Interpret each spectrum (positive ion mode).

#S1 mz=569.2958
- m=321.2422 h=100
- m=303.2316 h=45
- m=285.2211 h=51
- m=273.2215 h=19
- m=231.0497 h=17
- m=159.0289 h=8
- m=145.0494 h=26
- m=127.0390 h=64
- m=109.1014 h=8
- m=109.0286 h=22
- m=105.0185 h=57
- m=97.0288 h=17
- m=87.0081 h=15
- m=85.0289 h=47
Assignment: Ion C29H45O11+, likely [M+H]+ of C29H44O11; structure open. tR 4.7 min.

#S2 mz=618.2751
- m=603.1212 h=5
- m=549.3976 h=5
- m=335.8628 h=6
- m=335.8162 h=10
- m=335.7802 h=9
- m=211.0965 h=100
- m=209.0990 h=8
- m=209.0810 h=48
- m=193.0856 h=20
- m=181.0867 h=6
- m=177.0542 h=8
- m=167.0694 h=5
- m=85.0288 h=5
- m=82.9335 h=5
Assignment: Ion C28H44NO14+, likely [M+NH4]+ of C28H40O14; structure open. Likely class: Lignan glycosides. tR 4.7 min.
Structure candidates for C28H40O14 [M+NH4]+, most likely first: COc1cc(C(OC2OC(CO)C(O)C(O)C2O)C(CO)Oc2c(OC)cc(CCCO)cc2OC)cc(OC)c1O (in silico): 6%; COc1cc(CCCO)cc(OC)c1OC(CO)C(O)c1cc(OC)c(OC2OC(CO)C(O)C(O)C2O)c(OC)c1 (in silico): 4%; COc1cc(C(O)C(COC2OC(CO)C(O)C(O)C2O)Oc2c(OC)cc(CCCO)cc2OC)cc(OC)c1O (in silico): 3%; none of these: 87%

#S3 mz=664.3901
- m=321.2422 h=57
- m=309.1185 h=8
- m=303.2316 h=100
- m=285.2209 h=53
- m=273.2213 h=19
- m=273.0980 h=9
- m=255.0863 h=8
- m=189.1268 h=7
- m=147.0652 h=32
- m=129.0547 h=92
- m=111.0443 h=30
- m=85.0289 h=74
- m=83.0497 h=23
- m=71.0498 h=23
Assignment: Ion C32H58NO13+, likely [M+NH4]+ of C32H54O13; structure open. Likely class: Prenol lipids. tR 4.7 min.

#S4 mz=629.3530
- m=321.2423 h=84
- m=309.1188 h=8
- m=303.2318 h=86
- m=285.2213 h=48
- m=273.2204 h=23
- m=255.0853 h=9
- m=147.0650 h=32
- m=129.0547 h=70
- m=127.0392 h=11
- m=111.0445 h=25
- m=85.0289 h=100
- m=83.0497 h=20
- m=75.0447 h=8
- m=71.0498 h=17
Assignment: Composition C32H53O12+; not identified further. Likely class: Prenol lipids. tR 4.7 min.

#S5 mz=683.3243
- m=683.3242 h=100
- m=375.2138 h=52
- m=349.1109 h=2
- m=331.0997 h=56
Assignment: Ion C32H52NaO14+, likely [M+Na]+ of C32H52O14; structure open. Likely class: Prenol lipids. tR 4.7 min.

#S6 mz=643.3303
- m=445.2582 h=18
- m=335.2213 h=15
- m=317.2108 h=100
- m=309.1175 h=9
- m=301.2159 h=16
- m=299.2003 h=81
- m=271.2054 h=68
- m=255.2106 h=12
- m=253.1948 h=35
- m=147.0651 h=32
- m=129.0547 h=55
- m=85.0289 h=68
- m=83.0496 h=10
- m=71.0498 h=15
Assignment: Ion C32H51O13+, likely [M+H]+ of C32H50O13; structure open. Likely class: Prenol lipids. tR 4.7 min.

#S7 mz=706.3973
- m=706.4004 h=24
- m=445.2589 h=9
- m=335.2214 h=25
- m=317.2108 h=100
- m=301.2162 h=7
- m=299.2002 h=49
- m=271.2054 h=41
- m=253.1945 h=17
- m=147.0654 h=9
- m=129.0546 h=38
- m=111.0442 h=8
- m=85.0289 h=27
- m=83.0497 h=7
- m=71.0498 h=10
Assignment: Ion C34H60NO14+, likely [M+NH4]+ of C34H56O14; structure open. tR 4.7 min.

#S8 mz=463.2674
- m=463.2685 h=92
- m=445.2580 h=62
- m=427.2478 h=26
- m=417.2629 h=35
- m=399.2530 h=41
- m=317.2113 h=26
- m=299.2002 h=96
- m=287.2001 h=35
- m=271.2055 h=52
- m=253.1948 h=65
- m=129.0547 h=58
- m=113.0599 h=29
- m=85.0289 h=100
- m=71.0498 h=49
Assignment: Composition C26H39O7+; not identified further. tR 4.7 min.

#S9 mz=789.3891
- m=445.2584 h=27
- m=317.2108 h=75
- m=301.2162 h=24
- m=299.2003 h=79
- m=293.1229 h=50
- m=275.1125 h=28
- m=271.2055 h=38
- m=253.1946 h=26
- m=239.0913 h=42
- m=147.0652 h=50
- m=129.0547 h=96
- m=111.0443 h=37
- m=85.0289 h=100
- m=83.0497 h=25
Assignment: Ion C38H61O17+, likely [M+H]+ of C38H60O17; structure open. Likely class: Prenol lipids. tR 4.7 min.

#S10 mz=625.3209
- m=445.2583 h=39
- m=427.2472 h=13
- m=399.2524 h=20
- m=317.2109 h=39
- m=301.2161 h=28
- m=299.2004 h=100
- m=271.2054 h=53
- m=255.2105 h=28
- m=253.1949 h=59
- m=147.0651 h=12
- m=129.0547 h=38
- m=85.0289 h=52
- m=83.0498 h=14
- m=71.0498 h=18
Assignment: Ion C32H49O12+, likely [M+H]+ of C32H48O12; structure open. Likely class: Prenol lipids. tR 4.7 min.

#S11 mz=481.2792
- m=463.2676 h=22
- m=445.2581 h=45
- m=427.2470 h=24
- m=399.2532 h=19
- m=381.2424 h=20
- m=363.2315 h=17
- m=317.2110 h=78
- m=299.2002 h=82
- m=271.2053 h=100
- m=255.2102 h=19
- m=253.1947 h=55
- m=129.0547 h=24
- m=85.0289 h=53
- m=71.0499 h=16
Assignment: Composition C26H41O8+; not identified further. tR 4.7 min.

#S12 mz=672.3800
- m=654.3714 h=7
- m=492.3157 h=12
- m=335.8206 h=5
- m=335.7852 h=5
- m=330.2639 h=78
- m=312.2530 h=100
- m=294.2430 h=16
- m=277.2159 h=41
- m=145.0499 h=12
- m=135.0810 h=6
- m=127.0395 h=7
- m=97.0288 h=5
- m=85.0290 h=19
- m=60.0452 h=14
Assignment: Ion C30H58NO15+, likely [M+H]+ of C30H57NO15; structure open. tR 4.8 min.

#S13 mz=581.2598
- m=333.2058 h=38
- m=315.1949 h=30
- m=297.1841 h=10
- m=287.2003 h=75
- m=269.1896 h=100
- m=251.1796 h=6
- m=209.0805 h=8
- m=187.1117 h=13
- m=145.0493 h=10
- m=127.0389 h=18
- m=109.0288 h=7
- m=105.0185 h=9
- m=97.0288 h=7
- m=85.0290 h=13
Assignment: Ion C29H41O12+, likely [M+H]+ of C29H40O12; structure open. tR 4.8 min.

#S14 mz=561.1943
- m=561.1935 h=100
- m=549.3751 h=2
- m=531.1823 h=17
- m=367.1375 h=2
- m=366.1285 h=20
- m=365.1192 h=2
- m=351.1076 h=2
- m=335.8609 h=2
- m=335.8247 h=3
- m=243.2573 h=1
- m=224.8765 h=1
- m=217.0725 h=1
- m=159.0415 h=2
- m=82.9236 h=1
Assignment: Ion C26H34NaO12+, likely [M+Na]+ of C26H34O12; structure open. tR 4.8 min.
Structure candidates for C26H34O12 [M+Na]+, most likely first: COc1cc(C(=O)C(CO)Oc2ccc(CCCOC3OC(CO)C(O)C(O)C3O)cc2OC)ccc1O (in silico): 14%; none of these: 86%

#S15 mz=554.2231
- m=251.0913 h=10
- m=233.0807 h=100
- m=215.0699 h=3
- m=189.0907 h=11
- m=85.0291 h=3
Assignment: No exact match. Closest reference: Isolariciresinol 9'-O-glucoside, COc1cc(C2c3cc(O)c(OC)cc3CC(CO)C2COC2OC(CO)C(O)C(O)C2O)ccc1O ([M+NH4]+ 540.2439), shifted by +13.9793 (+O -H2). (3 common, 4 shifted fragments) So [M+NH4]+ of C26H32O12. Treat the relationship as a lead only. tR 4.9 min.

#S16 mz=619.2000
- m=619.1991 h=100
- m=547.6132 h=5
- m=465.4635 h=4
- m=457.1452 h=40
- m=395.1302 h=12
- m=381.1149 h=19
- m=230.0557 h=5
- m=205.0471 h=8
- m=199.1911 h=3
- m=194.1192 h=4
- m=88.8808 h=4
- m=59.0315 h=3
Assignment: Ion C28H36NaO14+, likely [M+Na]+ of C28H36O14; structure open. Likely class: Lignan glycosides. tR 4.9 min.
Structure candidates for C28H36O14 [M+Na]+, most likely first: COc1cc(C=CC=O)cc(OC)c1OC(CO)C(O)c1cc(OC)c(OC2OC(CO)C(O)C(O)C2O)c(OC)c1 (in silico): 11%; none of these: 89%

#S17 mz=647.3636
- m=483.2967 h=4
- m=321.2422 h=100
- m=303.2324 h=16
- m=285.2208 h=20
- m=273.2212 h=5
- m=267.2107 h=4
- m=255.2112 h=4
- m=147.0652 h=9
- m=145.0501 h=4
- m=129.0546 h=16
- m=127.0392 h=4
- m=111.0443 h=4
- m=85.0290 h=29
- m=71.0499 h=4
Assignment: Ion C32H55O13+, likely [M+H]+ of C32H54O13; structure open. Likely class: Prenol lipids. tR 4.9 min.

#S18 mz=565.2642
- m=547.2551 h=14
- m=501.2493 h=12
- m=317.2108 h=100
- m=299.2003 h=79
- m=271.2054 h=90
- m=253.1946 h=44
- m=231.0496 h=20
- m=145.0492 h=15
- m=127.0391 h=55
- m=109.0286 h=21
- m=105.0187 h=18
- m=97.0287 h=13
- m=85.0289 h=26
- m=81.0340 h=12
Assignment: Ion C29H41O11+, likely [M+H]+ of C29H40O11; structure open. Likely class: Prenol lipids. tR 4.9 min.

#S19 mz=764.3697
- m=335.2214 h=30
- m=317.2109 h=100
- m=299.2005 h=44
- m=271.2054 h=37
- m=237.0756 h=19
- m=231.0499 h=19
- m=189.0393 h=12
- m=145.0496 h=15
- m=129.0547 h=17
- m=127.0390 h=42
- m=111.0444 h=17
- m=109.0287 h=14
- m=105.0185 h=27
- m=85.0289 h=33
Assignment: Ion C35H58NO17+, likely [M+NH4]+ of C35H54O17; structure open. Likely class: Prenol lipids. tR 4.9 min.

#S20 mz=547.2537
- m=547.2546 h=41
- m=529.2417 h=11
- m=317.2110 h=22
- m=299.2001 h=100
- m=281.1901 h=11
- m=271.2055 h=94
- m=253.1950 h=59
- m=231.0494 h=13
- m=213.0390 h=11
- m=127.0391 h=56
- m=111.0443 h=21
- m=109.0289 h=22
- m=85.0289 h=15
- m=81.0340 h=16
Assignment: Composition C29H39O10+; not identified further. tR 4.9 min.

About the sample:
Sample origin: Stokesia
Instrument: Orbitrap Fusion
Material: stem
Setting: botanical garden, adult live plants
Data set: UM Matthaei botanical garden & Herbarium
Tags: Plant peptides
